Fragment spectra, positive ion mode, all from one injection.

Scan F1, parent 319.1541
319.1538 100 precursor
301.1424 10
273.1487 11 C17H21O3+ loss of CH2O2
259.1331 19 C16H19O3+ loss of C2H4O2
259.0967 16 C15H15O4+ loss of C3H8O
245.1175 9 C15H17O3+ loss of C3H6O2
241.1223 9 C16H17O2+ loss of C2H6O3
231.1019 10 C14H15O3+ loss of C4H8O2
213.1275 9 C15H17O+ loss of C3H6O4
199.1118 9 C14H15O+ loss of C4H8O4
What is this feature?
Composition C18H23O5+; not identified further. (p = 0.98). Eluted at 9.0 min.

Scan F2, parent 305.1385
305.1378 100 precursor
287.1270 10
259.1328 11 C16H19O3+ loss of CH2O2
245.1175 24 C15H17O3+ loss of C2H4O2
245.0813 16 C14H13O4+ loss of C3H8O
231.1019 13 C14H15O3+ loss of C3H6O2
227.1067 11 C15H15O2+ loss of C2H6O3
217.0862 9 C13H13O3+ loss of C4H8O2
213.0910 9 C14H13O2+ loss of C3H8O3
199.1118 10 C14H15O+ loss of C3H6O4
Best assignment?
Composition C17H21O5+; not identified further. (p = 1.00). Eluted at 8.8 min.

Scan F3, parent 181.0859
181.0861 100 precursor
163.0754 7 C10H11O2+ loss of H2O
153.0910 3 C9H13O2+ loss of CO
153.0699 3
135.0805 14 C9H11O+ loss of CH2O2
121.0651 3 C8H9O+ loss of C2H4O2
117.0702 9 C9H9+ loss of CH2O2 + H2O
107.0859 4 C8H11+ loss of C2H2O3
93.0704 5 C7H9+ loss of C3H4O3
91.0548 6 C7H7+ loss of C3H6O3
What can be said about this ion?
Composition C10H13O3+; not identified further. (p = 1.00). Eluted at 9.0 min.

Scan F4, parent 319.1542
319.1536 100 precursor
301.1424 10
273.1485 10 C17H21O3+ loss of CH2O2
259.1330 20 C16H19O3+ loss of C2H4O2
259.0968 17 C15H15O4+ loss of C3H8O
245.1174 12 C15H17O3+ loss of C3H6O2
241.1223 10 C16H17O2+ loss of C2H6O3
231.1019 12 C14H15O3+ loss of C4H8O2
213.0910 11 C14H13O2+ loss of C4H10O3
199.1116 9 C14H15O+ loss of C4H8O4
Best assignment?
Composition C18H23O5+; not identified further. (p = 0.99). Eluted at 8.9 min.

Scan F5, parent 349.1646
349.1638 100 precursor
331.1175 13
289.1434 14 C17H21O4+ loss of C2H4O2
289.1072 18 C16H17O5+ loss of C3H8O
271.1325 12
271.0966 13 C16H15O4+ loss of C3H10O2
243.1015 12 C15H15O3+ loss of C4H10O3
229.1222 11 C15H17O2+ loss of C4H8O4
229.0861 12 C14H13O3+ loss of C5H12O3
215.1068 12 C14H15O2+ loss of C5H10O4
Identity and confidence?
Ion C19H25O6+, likely [M+H]+ of C19H24O6; structure open. (p = 0.85). Eluted at 8.8 min.

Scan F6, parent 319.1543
319.1537 100 precursor
301.1426 10
273.1486 10 C17H21O3+ loss of CH2O2
259.1331 18 C16H19O3+ loss of C2H4O2
259.0966 17 C15H15O4+ loss of C3H8O
245.1174 10 C15H17O3+ loss of C3H6O2
241.1223 9 C16H17O2+ loss of C2H6O3
231.1018 11 C14H15O3+ loss of C4H8O2
213.0910 9 C14H13O2+ loss of C4H10O3
199.1118 10 C14H15O+ loss of C4H8O4
What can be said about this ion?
Composition C18H23O5+; not identified further. (p = 0.99). Eluted at 9.1 min.

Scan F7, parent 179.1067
179.1069 100 precursor
161.0962 10 C11H13O+ loss of H2O
151.1119 15 C10H15O+ loss of CO
137.0962 5 C9H13O+ loss of C2H2O
135.0806 3 C9H11O+ loss of C2H4O
133.1014 18 C10H13+ loss of CH2O2
119.0859 5 C9H11+ loss of C2H4O2
107.0860 3 C8H11+ loss of C3H4O2
105.0703 6 C8H9+ loss of C3H6O2
91.0548 3 C7H7+ loss of C4H8O2
Which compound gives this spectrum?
Composition C11H15O2+; not identified further. (p = 1.00). Eluted at 9.2 min.

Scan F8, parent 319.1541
319.1537 100 precursor
301.1424 11
287.1271 10
273.1487 11 C17H21O3+ loss of CH2O2
259.1331 20 C16H19O3+ loss of C2H4O2
259.0966 17 C15H15O4+ loss of C3H8O
245.1174 11 C15H17O3+ loss of C3H6O2
241.1224 9 C16H17O2+ loss of C2H6O3
231.1018 9 C14H15O3+ loss of C4H8O2
199.1118 10 C14H15O+ loss of C4H8O4
What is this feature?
Composition C18H23O5+; not identified further. (p = 0.99). Eluted at 9.2 min.

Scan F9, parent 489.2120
489.2104 100 precursor
471.2377 4
471.2008 6
457.1866 7 C25H29O8+ loss of CH4O
457.1484 7
429.1906 6 C24H29O7+ loss of C2H4O2
429.1534 6
337.1425 5
197.0963 5 C14H13O+
175.0753 4 C11H11O2+
What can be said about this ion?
Composition C26H33O9+; not identified further. (p = 0.98). Eluted at 9.3 min.
Chance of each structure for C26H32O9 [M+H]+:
- Terretonin E, C=C1CC2C3(C)C(=C(O)C(=O)C2(C)C2(C(=O)OC)C(=O)OC(C)C(=O)C12C)C(C)(C)C(=O)CC3O (0.08)
- C=C1CC2C3(C)C(=C(O)C(=O)C2(C)C2(C(=O)OC)C(=O)C(C)OC(=O)C12C)C(C)(C)C(=O)CC3O (0.05)
- none of these (0.87)

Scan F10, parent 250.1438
250.1439 100 precursor
232.1327 1
191.1304 4 C12H17NO+•
190.1227 27 C12H16NO+ loss of C2H4O2
172.1120 2 C12H14N+ loss of C2H6O3
162.1277 4 C11H16N+ loss of C3H4O3
162.0914 5 C10H12NO+ loss of C4H8O2
134.0965 3 C9H12N+ loss of C5H8O3
97.0653 10 C6H9O+ loss of C8H11NO2
69.0706 2 C5H9+ loss of C9H11NO3
Identity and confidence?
Composition C14H20NO3+; not identified further. (p = 1.00). Eluted at 8.8 min.

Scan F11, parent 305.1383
305.1379 100 precursor
273.1120 9 C16H17O4+ loss of CH4O
259.1332 9 C16H19O3+ loss of CH2O2
245.1176 20 C15H17O3+ loss of C2H4O2
245.0814 10 C14H13O4+ loss of C3H8O
231.1020 11 C14H15O3+ loss of C3H6O2
227.1068 8 C15H15O2+ loss of C2H6O3
217.1226 8 C14H17O2+ loss of C3H4O3
199.1119 8 C14H15O+ loss of C3H6O4
185.0962 8 C13H13O+ loss of C4H8O4
Best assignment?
Composition C17H21O5+; not identified further. (p = 1.00). Eluted at 9.3 min.

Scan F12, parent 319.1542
319.1534 100 precursor
301.1428 9
287.1273 8
273.1484 10 C17H21O3+ loss of CH2O2
259.1329 18 C16H19O3+ loss of C2H4O2
259.0965 14 C15H15O4+ loss of C3H8O
245.1173 11 C15H17O3+ loss of C3H6O2
241.1224 9 C16H17O2+ loss of C2H6O3
231.1016 9 C14H15O3+ loss of C4H8O2
199.1118 9 C14H15O+ loss of C4H8O4
Best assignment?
Composition C18H23O5+; not identified further. (p = 0.99). Eluted at 9.4 min.

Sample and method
Listed for the study as a whole: Synechococcus, environmental samples
Mass spectrometer: Orbitrap QExactive HF
Preparation in this study: Solid-phase extracted DOM and algal extracts, reversed-phase LC, Orbitrap Q Exactive HF, positive mode MS2.
Material: mixture of algal extract and marine DOM
Data set: DOM Interlab-LCMS 2021 - lab15
Keywords: DOM, Interlab Study
